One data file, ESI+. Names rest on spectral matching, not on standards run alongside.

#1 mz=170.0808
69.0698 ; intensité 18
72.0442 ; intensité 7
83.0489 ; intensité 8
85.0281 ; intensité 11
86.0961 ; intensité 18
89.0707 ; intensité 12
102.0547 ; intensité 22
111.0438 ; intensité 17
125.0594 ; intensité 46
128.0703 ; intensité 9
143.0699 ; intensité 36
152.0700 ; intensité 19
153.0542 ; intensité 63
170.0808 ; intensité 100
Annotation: The ion is C8H12NO3+. It comes off at 202 s.
Peaks:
  69.0698 C5H9+
  72.0442 C3H6NO+ (loss of C5H6O2)
  83.0489 C5H7O+ (loss of C3H5NO2)
  85.0281 C4H5O2+ (loss of C4H7NO)
  86.0961 C5H12N+ (loss of C3O3)
  102.0547 C4H8NO2+ (loss of C4H4O)
  111.0438 C6H7O2+ (loss of C2H5NO)
  125.0594 C7H9O2+ (loss of CH3NO)
  128.0703 C6H10NO2+ (loss of C2H2O)
  143.0699 C7H11O3+ (loss of HCN)
  152.0700 C8H10NO2+ (loss of H2O)
  153.0542 C8H9O3+ (loss of NH3)
  170.0808 precursor

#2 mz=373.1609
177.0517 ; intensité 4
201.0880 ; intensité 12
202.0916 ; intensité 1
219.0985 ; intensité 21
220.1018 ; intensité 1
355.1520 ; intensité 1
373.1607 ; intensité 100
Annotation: C19H26NaO6+; most likely C19H26O6 as [M+Na]+. No structure assigned. It comes off at 209 s.
Ranked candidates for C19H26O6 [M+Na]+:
  0.13 CC1=CC(O)C2C(=O)OC(C)CC=CC(=O)C(O)C(O)CC=CC2C1
  0.03 CC(O)(C=CC1CC=CC(=O)O1)C(O)CC(O)C=CC=CC=CCO
  0.84 not listed
Peaks:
  177.0517 C8H10NaO3+
  201.0880 C11H14NaO2+
  219.0985 C11H16NaO3+
  373.1607 precursor

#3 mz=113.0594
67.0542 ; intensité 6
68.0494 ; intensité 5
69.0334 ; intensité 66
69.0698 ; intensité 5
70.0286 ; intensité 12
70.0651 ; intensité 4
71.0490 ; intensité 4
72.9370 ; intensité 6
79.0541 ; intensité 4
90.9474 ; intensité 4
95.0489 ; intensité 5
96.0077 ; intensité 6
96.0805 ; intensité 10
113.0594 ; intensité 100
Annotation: The ion is C6H9O2+. May be an in-source fragment. It comes off at 182 s.
Peaks:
  67.0542 C5H7+ (loss of CH2O2)
  69.0334 C4H5O+ (loss of C2H4O)
  69.0698 C5H9+ (loss of CO2)
  71.0490 C4H7O+ (loss of C2H2O)
  95.0489 C6H7O+ (loss of H2O)
  113.0594 precursor

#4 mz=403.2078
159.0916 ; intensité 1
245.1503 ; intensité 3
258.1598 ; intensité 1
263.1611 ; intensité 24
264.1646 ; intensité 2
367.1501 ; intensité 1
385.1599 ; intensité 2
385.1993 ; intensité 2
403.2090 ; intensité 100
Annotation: C21H32NaO6+; most likely C21H32O6 as [M+Na]+. No structure assigned. It comes off at 203 s.
Peaks:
  245.1503 C14H22NaO2+
  263.1611 C14H24NaO3+
  403.2090 precursor

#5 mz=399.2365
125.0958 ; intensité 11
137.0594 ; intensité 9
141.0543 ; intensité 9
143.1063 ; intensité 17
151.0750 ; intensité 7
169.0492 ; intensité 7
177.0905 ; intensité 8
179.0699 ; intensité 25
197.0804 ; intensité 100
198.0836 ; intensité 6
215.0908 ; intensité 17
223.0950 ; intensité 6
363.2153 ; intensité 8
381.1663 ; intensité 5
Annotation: C21H35O7+; most likely C21H34O7 as [M+H]+. No structure assigned. It comes off at 206 s.
Peaks:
  125.0958 C8H13O+
  137.0594 C8H9O2+
  141.0543 C7H9O3+
  143.1063 C8H15O2+
  151.0750 C9H11O2+
  169.0492 C8H9O4+
  177.0905 C11H13O2+
  179.0699 C10H11O3+
  197.0804 C10H13O4+
  215.0908 C10H15O5+
  223.0950 C12H15O4+
  363.2153 C21H31O5+ (loss of 2 H2O)

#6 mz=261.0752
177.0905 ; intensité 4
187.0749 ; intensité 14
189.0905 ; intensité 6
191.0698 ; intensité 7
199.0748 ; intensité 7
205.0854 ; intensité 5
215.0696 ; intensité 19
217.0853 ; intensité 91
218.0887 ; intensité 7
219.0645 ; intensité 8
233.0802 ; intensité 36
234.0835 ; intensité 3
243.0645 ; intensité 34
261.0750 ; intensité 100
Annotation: The ion is C14H13O5+. It comes off at 218 s.
Peaks:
  177.0905 C11H13O2+ (loss of C3O3)
  187.0749 C12H11O2+ (loss of C2H2O3)
  189.0905 C12H13O2+ (loss of C2O3)
  191.0698 C11H11O3+ (loss of C3H2O2)
  199.0748 C13H11O2+ (loss of CH2O3)
  205.0854 C12H13O3+ (loss of C2O2)
  215.0696 C13H11O3+ (loss of CH2O2)
  217.0853 C13H13O3+ (loss of CO2)
  219.0645 C12H11O4+ (loss of C2H2O)
  233.0802 C13H13O4+ (loss of CO)
  243.0645 C14H11O4+ (loss of H2O)
  261.0750 precursor

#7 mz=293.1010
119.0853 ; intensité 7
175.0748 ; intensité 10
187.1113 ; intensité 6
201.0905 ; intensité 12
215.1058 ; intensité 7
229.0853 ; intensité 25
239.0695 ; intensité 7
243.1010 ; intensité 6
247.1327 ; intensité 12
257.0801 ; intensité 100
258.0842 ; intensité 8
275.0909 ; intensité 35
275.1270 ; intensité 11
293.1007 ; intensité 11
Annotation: Level 3: C15H16O6 | [M+H]+ | Altenuene or isomer | O=C1OC2(C)CC(O)C(O)C=C2c2cc(OC)cc(O)c21. Compound class: Organoheterocyclic compounds / Benzopyrans. It comes off at 202 s.
Peaks:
  201.0905 C13H13O2+ (loss of C2H4O4)
  229.0853 C14H13O3+ (loss of CH2O2 + H2O)
  239.0695 C15H11O3+ (loss of 3 H2O)
  257.0801 C15H13O4+ (loss of 2 H2O)
  275.0909 C15H15O5+ (loss of H2O)
  293.1007 precursor

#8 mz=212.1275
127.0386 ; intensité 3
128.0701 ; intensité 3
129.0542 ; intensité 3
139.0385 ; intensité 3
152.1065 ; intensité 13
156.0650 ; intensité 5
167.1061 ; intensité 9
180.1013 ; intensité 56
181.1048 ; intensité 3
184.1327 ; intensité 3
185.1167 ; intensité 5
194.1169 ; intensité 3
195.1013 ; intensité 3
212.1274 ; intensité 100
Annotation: The ion is C11H18NO3+. It comes off at 194 s.
Peaks:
  127.0386 C6H7O3+ (loss of C5H11N)
  128.0701 C6H10NO2+ (loss of C5H8O)
  129.0542 C6H9O3+ (loss of C5H9N)
  139.0385 C7H7O3+ (loss of C4H11N)
  152.1065 C9H14NO+ (loss of C2H4O2)
  156.0650 C7H10NO3+ (loss of C4H8)
  167.1061 C10H15O2+ (loss of CH3NO)
  180.1013 C10H14NO2+ (loss of CH4O)
  184.1327 C10H18NO2+ (loss of CO)
  185.1167 C10H17O3+ (loss of HCN)
  194.1169 C11H16NO2+ (loss of H2O)
  195.1013 C11H15O3+ (loss of NH3)
  212.1274 precursor

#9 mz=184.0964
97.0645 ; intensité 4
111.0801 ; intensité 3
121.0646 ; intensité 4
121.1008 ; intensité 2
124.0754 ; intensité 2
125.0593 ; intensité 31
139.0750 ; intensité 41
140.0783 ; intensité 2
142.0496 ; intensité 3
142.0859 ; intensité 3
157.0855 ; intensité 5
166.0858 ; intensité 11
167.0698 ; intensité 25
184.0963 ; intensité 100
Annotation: C9H14NO3+; most likely C9H13NO3 as [M+H]+. No structure assigned. It comes off at 205 s.
Ranked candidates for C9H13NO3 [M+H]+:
  0.15 3-Aipta, CC(=O)C1=C(O)C(C(C)C)NC1=O
  0.85 not listed
Peaks:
  97.0645 C6H9O+ (loss of C3H5NO2)
  111.0801 C7H11O+ (loss of C2H3NO2)
  121.0646 C8H9O+ (loss of CH5NO2)
  124.0754 C7H10NO+ (loss of C2H4O2)
  125.0593 C7H9O2+ (loss of C2H5NO)
  139.0750 C8H11O2+ (loss of CH3NO)
  142.0496 C6H8NO3+ (loss of C3H6)
  142.0859 C7H12NO2+ (loss of C2H2O)
  157.0855 C8H13O3+ (loss of HCN)
  166.0858 C9H12NO2+ (loss of H2O)
  167.0698 C9H11O3+ (loss of NH3)
  184.0963 precursor

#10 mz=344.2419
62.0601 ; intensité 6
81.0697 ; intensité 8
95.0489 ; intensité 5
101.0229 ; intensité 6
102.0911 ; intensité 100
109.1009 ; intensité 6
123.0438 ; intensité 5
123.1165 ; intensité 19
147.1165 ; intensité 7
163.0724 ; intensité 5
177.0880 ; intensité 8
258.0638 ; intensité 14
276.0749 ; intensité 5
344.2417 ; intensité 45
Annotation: C18H34NO5+; most likely C18H33NO5 as [M+H]+. No structure assigned. It comes off at 205 s.
Ranked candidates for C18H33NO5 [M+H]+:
  0.07 CCCOC(=O)CCC(=O)OC1CC(C)(C)N(CCO)C(C)(C)C1 (in silico)
  0.04 CC(C)OC(=O)CCC(=O)OC1CC(C)(C)N(CCO)C(C)(C)C1 (in silico)
  0.89 not listed
Peaks:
  62.0601 C2H8NO+
  81.0697 C6H9+
  95.0489 C6H7O+
  101.0229 C4H5O3+
  102.0911 C5H12NO+
  109.1009 C8H13+
  123.0438 C7H7O2+
  123.1165 C9H15+
  147.1165 C11H15+
  344.2417 precursor

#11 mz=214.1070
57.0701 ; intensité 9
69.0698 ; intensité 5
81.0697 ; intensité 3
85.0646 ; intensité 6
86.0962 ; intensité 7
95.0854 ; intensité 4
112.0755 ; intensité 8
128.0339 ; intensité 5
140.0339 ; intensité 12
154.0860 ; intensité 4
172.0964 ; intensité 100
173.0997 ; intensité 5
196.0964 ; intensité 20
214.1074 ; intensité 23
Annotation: The ion is C10H16NO4+. It comes off at 222 s.
Peaks:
  57.0701 C4H9+
  69.0698 C5H9+
  85.0646 C5H9O+
  86.0962 C5H12N+
  112.0755 C6H10NO+
  128.0339 C5H6NO3+ (loss of C5H10O)
  140.0339 C6H6NO3+ (loss of C4H10O)
  172.0964 C8H14NO3+ (loss of C2H2O)
  196.0964 C10H14NO3+ (loss of H2O)
  214.1074 precursor

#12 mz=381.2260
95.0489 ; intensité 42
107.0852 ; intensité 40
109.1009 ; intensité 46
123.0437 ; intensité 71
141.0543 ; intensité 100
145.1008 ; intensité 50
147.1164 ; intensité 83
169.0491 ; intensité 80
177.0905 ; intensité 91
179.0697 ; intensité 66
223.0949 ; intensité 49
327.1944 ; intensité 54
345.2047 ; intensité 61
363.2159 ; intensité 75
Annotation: The ion is C21H33O6+. It comes off at 203 s.
Peaks:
  95.0489 C6H7O+
  107.0852 C8H11+
  109.1009 C8H13+
  123.0437 C7H7O2+
  141.0543 C7H9O3+
  145.1008 C11H13+
  147.1164 C11H15+
  169.0491 C8H9O4+
  177.0905 C11H13O2+
  179.0697 C10H11O3+
  223.0949 C12H15O4+
  327.1944 C21H27O3+ (loss of 3 H2O)
  345.2047 C21H29O4+ (loss of 2 H2O)
  363.2159 C21H31O5+ (loss of H2O)

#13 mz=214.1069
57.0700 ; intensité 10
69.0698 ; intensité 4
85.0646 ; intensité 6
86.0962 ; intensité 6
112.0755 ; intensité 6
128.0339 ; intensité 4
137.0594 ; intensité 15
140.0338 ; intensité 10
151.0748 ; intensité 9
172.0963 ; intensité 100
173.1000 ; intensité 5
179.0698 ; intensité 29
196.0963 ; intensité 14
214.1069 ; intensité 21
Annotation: C10H16NO4+; most likely C10H15NO4 as [M+H]+. No structure assigned. It comes off at 205 s.
Peaks:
  57.0700 C4H9+
  69.0698 C5H9+
  85.0646 C5H9O+
  86.0962 C5H12N+
  112.0755 C6H10NO+
  128.0339 C5H6NO3+ (loss of C5H10O)
  137.0594 C8H9O2+ (loss of C2H7NO2)
  140.0338 C6H6NO3+ (loss of C4H10O)
  151.0748 C9H11O2+ (loss of CH5NO2)
  172.0963 C8H14NO3+ (loss of C2H2O)
  179.0698 C10H11O3+ (loss of H2O + NH3)
  196.0963 C10H14NO3+ (loss of H2O)
  214.1069 precursor

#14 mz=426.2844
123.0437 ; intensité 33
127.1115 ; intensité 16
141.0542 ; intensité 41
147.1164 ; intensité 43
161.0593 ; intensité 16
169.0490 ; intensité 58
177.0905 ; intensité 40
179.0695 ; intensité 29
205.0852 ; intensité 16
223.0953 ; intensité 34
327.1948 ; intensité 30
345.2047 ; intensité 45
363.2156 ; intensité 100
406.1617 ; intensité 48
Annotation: C23H40NO6+; most likely C23H36O6 as [M+NH4]+. No structure assigned. It comes off at 201 s.
Peaks:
  123.0437 C7H7O2+
  127.1115 C8H15O+
  141.0542 C7H9O3+
  147.1164 C11H15+
  161.0593 C10H9O2+
  169.0490 C8H9O4+
  177.0905 C11H13O2+
  179.0695 C10H11O3+
  205.0852 C12H13O3+
  223.0953 C12H15O4+
  327.1948 C21H27O3+ (loss of C2H13NO3)
  345.2047 C21H29O4+ (loss of C2H11NO2)
  363.2156 C21H31O5+ (loss of C2H9NO)

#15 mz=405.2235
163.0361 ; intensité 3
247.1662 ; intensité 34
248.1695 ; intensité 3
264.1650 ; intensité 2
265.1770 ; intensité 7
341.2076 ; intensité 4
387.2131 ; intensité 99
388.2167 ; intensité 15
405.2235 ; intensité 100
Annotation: C21H34NaO6+; most likely C21H34O6 as [M+Na]+. No structure assigned. Likely class: Prenol lipids. It comes off at 212 s.
Peaks:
  247.1662 C14H24NaO2+
  265.1770 C14H26NaO3+
  387.2131 C21H32NaO5+ (loss of H2O)
  405.2235 precursor

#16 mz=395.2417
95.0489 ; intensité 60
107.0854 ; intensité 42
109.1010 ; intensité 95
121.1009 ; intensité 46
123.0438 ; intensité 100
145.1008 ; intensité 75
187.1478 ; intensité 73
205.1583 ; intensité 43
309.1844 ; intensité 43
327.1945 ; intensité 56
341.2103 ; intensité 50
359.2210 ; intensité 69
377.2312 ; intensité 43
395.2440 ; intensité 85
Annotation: The ion is C22H35O6+. It comes off at 225 s.
Peaks:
  95.0489 C6H7O+
  107.0854 C8H11+
  109.1010 C8H13+
  123.0438 C7H7O2+
  145.1008 C11H13+
  187.1478 C14H19+
  205.1583 C14H21O+
  309.1844 C21H25O2+ (loss of CH10O4)
  327.1945 C21H27O3+ (loss of CH8O3)
  341.2103 C22H29O3+ (loss of 3 H2O)
  359.2210 C22H31O4+ (loss of 2 H2O)
  377.2312 C22H33O5+ (loss of H2O)
  395.2440 precursor

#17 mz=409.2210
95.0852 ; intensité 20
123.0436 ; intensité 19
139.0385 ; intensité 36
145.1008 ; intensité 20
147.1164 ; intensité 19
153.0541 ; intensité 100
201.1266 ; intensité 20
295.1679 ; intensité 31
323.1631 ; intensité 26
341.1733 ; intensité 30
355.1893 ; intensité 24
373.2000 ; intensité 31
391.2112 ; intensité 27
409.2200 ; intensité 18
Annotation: C22H33O7+; most likely C22H32O7 as [M+H]+. No structure assigned. Likely class: Prenol lipids. It comes off at 207 s.
Peaks:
  95.0852 C7H11+
  123.0436 C7H7O2+
  139.0385 C7H7O3+
  145.1008 C11H13+
  147.1164 C11H15+
  153.0541 C8H9O3+
  201.1266 C14H17O+
  295.1679 C20H23O2+
  323.1631 C21H23O3+ (loss of CH10O4)
  341.1733 C21H25O4+ (loss of CH8O3)
  355.1893 C22H27O4+ (loss of 3 H2O)
  373.2000 C22H29O5+ (loss of 2 H2O)
  391.2112 C22H31O6+ (loss of H2O)
  409.2200 precursor

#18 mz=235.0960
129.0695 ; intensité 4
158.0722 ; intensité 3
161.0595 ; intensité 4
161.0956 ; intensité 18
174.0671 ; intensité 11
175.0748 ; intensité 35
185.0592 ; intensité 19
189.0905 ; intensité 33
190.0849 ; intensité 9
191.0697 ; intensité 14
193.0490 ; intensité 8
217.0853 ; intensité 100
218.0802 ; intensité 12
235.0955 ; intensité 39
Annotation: The ion is C13H15O4+. It comes off at 216 s.
Peaks:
  129.0695 C10H9+
  161.0956 C11H13O+ (loss of C2H2O3)
  174.0671 C11H10O2+•
  175.0748 C11H11O2+ (loss of C2H4O2)
  185.0592 C12H9O2+ (loss of CH6O2)
  189.0905 C12H13O2+ (loss of CH2O2)
  191.0697 C11H11O3+ (loss of C2H4O)
  193.0490 C10H9O4+ (loss of C3H6)
  217.0853 C13H13O3+ (loss of H2O)
  235.0955 precursor

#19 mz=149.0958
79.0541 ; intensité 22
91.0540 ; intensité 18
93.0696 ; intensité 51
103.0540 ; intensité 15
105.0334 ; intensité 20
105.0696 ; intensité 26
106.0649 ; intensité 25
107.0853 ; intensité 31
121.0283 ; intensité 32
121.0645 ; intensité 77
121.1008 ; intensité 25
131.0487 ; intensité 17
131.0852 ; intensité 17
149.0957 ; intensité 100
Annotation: The ion is C10H13O+. It comes off at 182 s.
Peaks:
  79.0541 C6H7+ (loss of C4H6O)
  91.0540 C7H7+ (loss of C3H6O)
  93.0696 C7H9+ (loss of C3H4O)
  103.0540 C8H7+ (loss of C2H6O)
  105.0334 C7H5O+ (loss of C3H8)
  105.0696 C8H9+ (loss of C2H4O)
  107.0853 C8H11+ (loss of C2H2O)
  121.0645 C8H9O+ (loss of C2H4)
  131.0852 C10H11+ (loss of H2O)
  149.0957 precursor

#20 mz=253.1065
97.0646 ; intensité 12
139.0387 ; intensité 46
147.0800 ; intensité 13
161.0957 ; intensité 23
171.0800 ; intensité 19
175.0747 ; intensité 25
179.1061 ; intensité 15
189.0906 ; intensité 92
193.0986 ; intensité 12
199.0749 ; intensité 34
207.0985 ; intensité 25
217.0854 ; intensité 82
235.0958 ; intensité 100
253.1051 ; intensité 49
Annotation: C13H17O5+; most likely C13H16O5 as [M+H]+. No structure assigned. It comes off at 187 s.
Peaks:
  97.0646 C6H9O+
  139.0387 C7H7O3+
  147.0800 C10H11O+
  161.0957 C11H13O+ (loss of C2H4O4)
  171.0800 C12H11O+ (loss of CH6O4)
  175.0747 C11H11O2+ (loss of C2H6O3)
  179.1061 C11H15O2+ (loss of C2H2O3)
  189.0906 C12H13O2+ (loss of CH2O2 + H2O)
  199.0749 C13H11O2+ (loss of 3 H2O)
  217.0854 C13H13O3+ (loss of 2 H2O)
  235.0958 C13H15O4+ (loss of H2O)
  253.1051 precursor

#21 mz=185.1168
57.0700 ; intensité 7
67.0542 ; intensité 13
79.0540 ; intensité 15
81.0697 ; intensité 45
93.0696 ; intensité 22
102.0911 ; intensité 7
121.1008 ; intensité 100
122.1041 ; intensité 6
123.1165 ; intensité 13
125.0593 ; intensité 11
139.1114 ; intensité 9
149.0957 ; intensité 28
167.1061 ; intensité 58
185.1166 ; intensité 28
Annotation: C10H17O3+; most likely C10H16O3 as [M+H]+. No structure assigned. It comes off at 187 s.
Peaks:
  57.0700 C4H9+
  67.0542 C5H7+
  79.0540 C6H7+
  81.0697 C6H9+
  93.0696 C7H9+ (loss of C3H8O3)
  123.1165 C9H15+ (loss of CH2O3)
  125.0593 C7H9O2+ (loss of C3H8O)
  139.1114 C9H15O+ (loss of CH2O2)
  149.0957 C10H13O+ (loss of 2 H2O)
  167.1061 C10H15O2+ (loss of H2O)
  185.1166 precursor

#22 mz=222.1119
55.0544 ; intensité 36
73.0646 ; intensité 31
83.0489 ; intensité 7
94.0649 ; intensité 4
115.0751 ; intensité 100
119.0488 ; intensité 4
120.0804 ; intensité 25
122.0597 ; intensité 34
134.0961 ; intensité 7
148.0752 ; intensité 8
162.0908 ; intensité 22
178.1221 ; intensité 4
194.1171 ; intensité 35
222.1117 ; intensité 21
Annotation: The ion is C12H16NO3+. It comes off at 211 s.
Peaks:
  55.0544 C4H7+
  73.0646 C4H9O+
  83.0489 C5H7O+
  94.0649 C6H8N+
  115.0751 C6H11O2+
  120.0804 C8H10N+
  122.0597 C7H8NO+
  134.0961 C9H12N+ (loss of C3H4O3)
  148.0752 C9H10NO+ (loss of C3H6O2)
  162.0908 C10H12NO+ (loss of C2H4O2)
  178.1221 C11H16NO+ (loss of CO2)
  194.1171 C11H16NO2+ (loss of CO)
  222.1117 precursor

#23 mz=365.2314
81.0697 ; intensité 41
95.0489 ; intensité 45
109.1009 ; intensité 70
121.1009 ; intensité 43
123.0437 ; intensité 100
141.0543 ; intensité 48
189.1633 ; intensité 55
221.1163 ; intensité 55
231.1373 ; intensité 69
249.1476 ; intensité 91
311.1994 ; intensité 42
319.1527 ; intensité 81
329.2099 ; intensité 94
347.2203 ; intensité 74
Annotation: The ion is C21H33O5+. It comes off at 217 s.
Peaks:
  81.0697 C6H9+
  95.0489 C6H7O+
  109.1009 C8H13+
  123.0437 C7H7O2+
  141.0543 C7H9O3+
  189.1633 C14H21+
  221.1163 C13H17O3+
  231.1373 C15H19O2+
  249.1476 C15H21O3+
  311.1994 C21H27O2+ (loss of 3 H2O)
  329.2099 C21H29O3+ (loss of 2 H2O)
  347.2203 C21H31O4+ (loss of H2O)

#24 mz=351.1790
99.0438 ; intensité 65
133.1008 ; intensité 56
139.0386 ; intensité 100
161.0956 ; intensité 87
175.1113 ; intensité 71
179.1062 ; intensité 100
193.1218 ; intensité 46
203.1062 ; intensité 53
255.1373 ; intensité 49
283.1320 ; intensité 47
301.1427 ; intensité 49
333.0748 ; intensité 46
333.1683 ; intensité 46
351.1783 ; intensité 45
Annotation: The ion is C19H27O6+. It comes off at 219 s.
Peaks:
  99.0438 C5H7O2+
  133.1008 C10H13+
  139.0386 C7H7O3+
  161.0956 C11H13O+
  175.1113 C12H15O+
  179.1062 C11H15O2+
  193.1218 C12H17O2+
  203.1062 C13H15O2+
  255.1373 C17H19O2+ (loss of C2H8O4)
  283.1320 C18H19O3+ (loss of CH8O3)
  301.1427 C18H21O4+ (loss of CH6O2)
  333.1683 C19H25O5+ (loss of H2O)
  351.1783 precursor

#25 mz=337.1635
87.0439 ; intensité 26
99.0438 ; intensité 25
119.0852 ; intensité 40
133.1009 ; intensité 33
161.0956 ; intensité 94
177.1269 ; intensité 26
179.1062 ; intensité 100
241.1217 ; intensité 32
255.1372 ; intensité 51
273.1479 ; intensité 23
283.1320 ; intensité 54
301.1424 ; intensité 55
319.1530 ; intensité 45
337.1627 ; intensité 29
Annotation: C18H25O6+; most likely C18H24O6 as [M+H]+. No structure assigned. It comes off at 215 s.
Peaks:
  87.0439 C4H7O2+
  99.0438 C5H7O2+
  119.0852 C9H11+
  133.1009 C10H13+
  161.0956 C11H13O+
  177.1269 C12H17O+
  179.1062 C11H15O2+
  241.1217 C16H17O2+ (loss of C2H8O4)
  255.1372 C17H19O2+ (loss of CH6O4)
  273.1479 C17H21O3+ (loss of CH2O2 + H2O)
  283.1320 C18H19O3+ (loss of 3 H2O)
  301.1424 C18H21O4+ (loss of 2 H2O)
  319.1530 C18H23O5+ (loss of H2O)
  337.1627 precursor

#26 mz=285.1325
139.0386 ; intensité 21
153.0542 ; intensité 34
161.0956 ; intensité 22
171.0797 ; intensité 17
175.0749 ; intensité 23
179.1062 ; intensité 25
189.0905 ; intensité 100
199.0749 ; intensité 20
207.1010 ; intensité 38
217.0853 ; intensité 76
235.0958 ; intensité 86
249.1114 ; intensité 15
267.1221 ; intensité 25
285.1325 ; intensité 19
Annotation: The ion is C14H21O6+. It comes off at 185 s.
Peaks:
  139.0386 C7H7O3+
  153.0542 C8H9O3+
  161.0956 C11H13O+
  171.0797 C12H11O+
  175.0749 C11H11O2+
  179.1062 C11H15O2+
  189.0905 C12H13O2+ (loss of C2H8O4)
  199.0749 C13H11O2+ (loss of CH10O4)
  207.1010 C12H15O3+ (loss of C2H6O3)
  217.0853 C13H13O3+ (loss of CH8O3)
  235.0958 C13H15O4+ (loss of CH6O2)
  249.1114 C14H17O4+ (loss of 2 H2O)
  267.1221 C14H19O5+ (loss of H2O)
  285.1325 precursor

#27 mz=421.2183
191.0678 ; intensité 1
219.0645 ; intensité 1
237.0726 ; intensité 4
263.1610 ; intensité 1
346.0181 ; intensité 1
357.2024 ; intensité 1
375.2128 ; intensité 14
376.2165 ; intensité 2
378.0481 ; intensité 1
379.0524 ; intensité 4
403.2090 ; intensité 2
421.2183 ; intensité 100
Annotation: C21H34NaO7+; most likely C21H34O7 as [M+Na]+. No structure assigned. It comes off at 205 s.
Peaks:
  191.0678 C9H12NaO3+
  237.0726 C10H14NaO5+
  263.1610 C14H24NaO3+
  357.2024 C20H30NaO4+ (loss of CH2O2 + H2O)
  375.2128 C20H32NaO5+ (loss of CH2O2)
  403.2090 C21H32NaO6+ (loss of H2O)
  421.2183 precursor

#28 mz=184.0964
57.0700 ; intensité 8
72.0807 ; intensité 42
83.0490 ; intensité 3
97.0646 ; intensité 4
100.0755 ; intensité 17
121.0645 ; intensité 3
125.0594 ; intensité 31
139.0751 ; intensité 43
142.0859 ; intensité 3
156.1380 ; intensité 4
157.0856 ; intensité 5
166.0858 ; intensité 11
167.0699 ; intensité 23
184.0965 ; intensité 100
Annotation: C9H14NO3+; most likely C9H13NO3 as [M+H]+. No structure assigned. It comes off at 215 s.
Ranked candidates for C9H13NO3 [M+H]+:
  0.25 3-Aipta, CC(=O)C1=C(O)C(C(C)C)NC1=O
  0.09 5-ethyl-3-(1-hydroxyethylidene)piperidine-2,4-dione, CCC1CNC(=O)C(=C(C)O)C1=O
  0.66 not listed
Peaks:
  57.0700 C4H9+
  72.0807 C4H10N+
  83.0490 C5H7O+
  97.0646 C6H9O+ (loss of C3H5NO2)
  100.0755 C5H10NO+ (loss of C4H4O2)
  121.0645 C8H9O+ (loss of CH5NO2)
  125.0594 C7H9O2+ (loss of C2H5NO)
  139.0751 C8H11O2+ (loss of CH3NO)
  142.0859 C7H12NO2+ (loss of C2H2O)
  157.0856 C8H13O3+ (loss of HCN)
  166.0858 C9H12NO2+ (loss of H2O)
  167.0699 C9H11O3+ (loss of NH3)
  184.0965 precursor

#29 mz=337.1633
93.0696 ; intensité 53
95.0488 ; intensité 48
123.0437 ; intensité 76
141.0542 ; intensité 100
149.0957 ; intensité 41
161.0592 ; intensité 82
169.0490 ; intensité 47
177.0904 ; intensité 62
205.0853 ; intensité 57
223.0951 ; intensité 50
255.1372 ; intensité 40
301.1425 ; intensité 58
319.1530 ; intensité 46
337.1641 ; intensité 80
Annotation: The ion is C18H25O6+. It comes off at 193 s.
Peaks:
  93.0696 C7H9+
  95.0488 C6H7O+
  123.0437 C7H7O2+
  141.0542 C7H9O3+
  149.0957 C10H13O+
  161.0592 C10H9O2+
  169.0490 C8H9O4+
  177.0904 C11H13O2+
  205.0853 C12H13O3+
  223.0951 C12H15O4+
  255.1372 C17H19O2+ (loss of CH6O4)
  301.1425 C18H21O4+ (loss of 2 H2O)
  319.1530 C18H23O5+ (loss of H2O)
  337.1641 precursor

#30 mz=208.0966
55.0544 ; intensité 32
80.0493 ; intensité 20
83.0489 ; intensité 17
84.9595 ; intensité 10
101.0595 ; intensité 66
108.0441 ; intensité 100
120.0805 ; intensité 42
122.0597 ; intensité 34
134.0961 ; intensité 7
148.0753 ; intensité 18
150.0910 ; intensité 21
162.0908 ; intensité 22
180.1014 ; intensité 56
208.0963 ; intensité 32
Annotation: The ion is C11H14NO3+. It comes off at 222 s.
Peaks:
  55.0544 C4H7+
  80.0493 C5H6N+
  83.0489 C5H7O+
  101.0595 C5H9O2+
  108.0441 C6H6NO+
  120.0805 C8H10N+ (loss of C3H4O3)
  122.0597 C7H8NO+ (loss of C4H6O2)
  134.0961 C9H12N+ (loss of C2H2O3)
  148.0753 C9H10NO+ (loss of C2H4O2)
  150.0910 C9H12NO+ (loss of C2H2O2)
  162.0908 C10H12NO+ (loss of CH2O2)
  180.1014 C10H14NO2+ (loss of CO)
  208.0963 precursor

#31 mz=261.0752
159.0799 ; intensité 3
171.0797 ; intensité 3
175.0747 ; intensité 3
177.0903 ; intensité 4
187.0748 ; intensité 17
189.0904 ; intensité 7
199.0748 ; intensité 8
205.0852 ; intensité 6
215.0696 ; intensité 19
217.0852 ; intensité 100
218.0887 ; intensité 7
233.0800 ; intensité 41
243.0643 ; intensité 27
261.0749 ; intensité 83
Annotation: The ion is C14H13O5+. It comes off at 207 s.
Peaks:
  177.0903 C11H13O2+ (loss of C3O3)
  187.0748 C12H11O2+ (loss of C2H2O3)
  189.0904 C12H13O2+ (loss of C2O3)
  199.0748 C13H11O2+ (loss of CH2O3)
  205.0852 C12H13O3+ (loss of C2O2)
  215.0696 C13H11O3+ (loss of CH2O2)
  217.0852 C13H13O3+ (loss of CO2)
  233.0800 C13H13O4+ (loss of CO)
  243.0643 C14H11O4+ (loss of H2O)
  261.0749 precursor

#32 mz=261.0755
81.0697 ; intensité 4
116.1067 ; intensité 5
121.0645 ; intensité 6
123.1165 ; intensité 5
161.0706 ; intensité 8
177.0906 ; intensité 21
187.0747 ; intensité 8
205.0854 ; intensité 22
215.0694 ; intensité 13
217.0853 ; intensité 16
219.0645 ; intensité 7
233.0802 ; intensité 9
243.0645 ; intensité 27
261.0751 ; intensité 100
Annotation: C14H13O5+; most likely C14H12O5 as [M+H]+. No structure assigned. It comes off at 189 s.
Peaks:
  81.0697 C6H9+
  121.0645 C8H9O+
  177.0906 C11H13O2+ (loss of C3O3)
  187.0747 C12H11O2+ (loss of C2H2O3)
  205.0854 C12H13O3+ (loss of C2O2)
  215.0694 C13H11O3+ (loss of CH2O2)
  217.0853 C13H13O3+ (loss of CO2)
  219.0645 C12H11O4+ (loss of C2H2O)
  233.0802 C13H13O4+ (loss of CO)
  243.0645 C14H11O4+ (loss of H2O)
  261.0751 precursor

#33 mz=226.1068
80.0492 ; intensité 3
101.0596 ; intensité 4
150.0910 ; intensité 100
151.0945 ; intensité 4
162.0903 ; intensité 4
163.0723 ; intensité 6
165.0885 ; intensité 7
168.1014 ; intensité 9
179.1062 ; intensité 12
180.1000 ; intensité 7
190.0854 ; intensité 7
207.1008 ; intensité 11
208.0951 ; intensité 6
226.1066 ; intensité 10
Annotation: C11H16NO4+; most likely C11H15NO4 as [M+H]+. No structure assigned. Likely class: Organooxygen compounds. It comes off at 188 s.
Peaks:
  150.0910 C9H12NO+ (loss of C2H4O3)
  168.1014 C9H14NO2+ (loss of C2H2O2)
  190.0854 C11H12NO2+ (loss of 2 H2O)
  226.1066 precursor

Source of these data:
Organism or sample type: Alternaria
MS platform: Q Exactive
Material: fungal culture extract
Time: 3 weeks
Extract: ethyl acetate
Method: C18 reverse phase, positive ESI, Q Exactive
Data set: Chemical and Genetic Fungal Diversity
Tags: LCMS, ALTERNARIA
MassIVE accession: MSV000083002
